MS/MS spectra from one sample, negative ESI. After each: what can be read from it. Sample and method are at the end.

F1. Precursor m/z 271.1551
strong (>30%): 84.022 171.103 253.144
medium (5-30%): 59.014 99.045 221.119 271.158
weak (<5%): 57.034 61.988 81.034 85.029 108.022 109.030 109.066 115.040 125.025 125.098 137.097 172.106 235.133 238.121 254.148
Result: C14H23O5-; most likely C14H24O5 as [M-H]-. No structure assigned. Energy setting: 27.5.
Assigned peaks: 59.014 = C2H3O2- | 99.045 = C5H7O2- loss of C9H16O3 | 171.103 = C9H15O3- loss of C5H8O2 | 221.119 = C13H17O3- loss of CH6O2 | 253.144 = C14H21O4- loss of H2O | 271.158 = C14H23O5- precursor

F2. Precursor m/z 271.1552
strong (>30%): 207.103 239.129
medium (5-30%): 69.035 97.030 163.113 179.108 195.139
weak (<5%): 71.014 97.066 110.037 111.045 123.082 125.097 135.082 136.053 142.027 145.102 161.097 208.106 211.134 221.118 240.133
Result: C14H23O5-; most likely C14H24O5 as [M-H]-. No structure assigned. Energy setting: 27.5.
Chance of each structure for C14H24O5 [M-H]-: dimethyl 4-oxododecanedioate, COC(=O)CCCCCCCC(=O)CCC(=O)OC, p=0.42 | COC(=O)CCCCCCC1=C(OC)CC(O)C1O, p=0.06 | dimethyl (E)-5-(hydroxymethyl)undec-3-enedioate, COC(=O)CC=CC(CO)CCCCCC(=O)OC, p=0.06 | dimethyl 6-oxododecanedioate, COC(=O)CCCCCC(=O)CCCCC(=O)OC, p=0.06 | none of these, p=0.40
Assigned peaks: 69.035 = C4H5O- | 97.030 = C5H5O2- loss of C9H18O3 | 123.082 = C8H11O- loss of C6H12O4 | 163.113 = C11H15O- loss of C3H8O4 | 179.108 = C11H15O2- loss of C3H8O3 | 195.139 = C12H19O2- loss of C2H4O3 | 207.103 = C12H15O3- loss of C2H8O2 | 239.129 = C13H19O4- loss of CH4O

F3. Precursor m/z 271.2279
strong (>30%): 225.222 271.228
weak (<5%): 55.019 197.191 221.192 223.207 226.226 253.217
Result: Composition C16H31O3-; not identified further. Likely class: Fatty Acyls. Energy setting: 27.5.
Assigned peaks: 223.207 = C15H27O- loss of CH4O2 | 225.222 = C15H29O- loss of CH2O2 | 271.228 = C16H31O3- precursor

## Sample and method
Study organism: Begonia cucullata
Mass spectrometer: Q Exactive
Title: Reference metabolome of Begonia cucullata, several tissues, redundant spectra removed
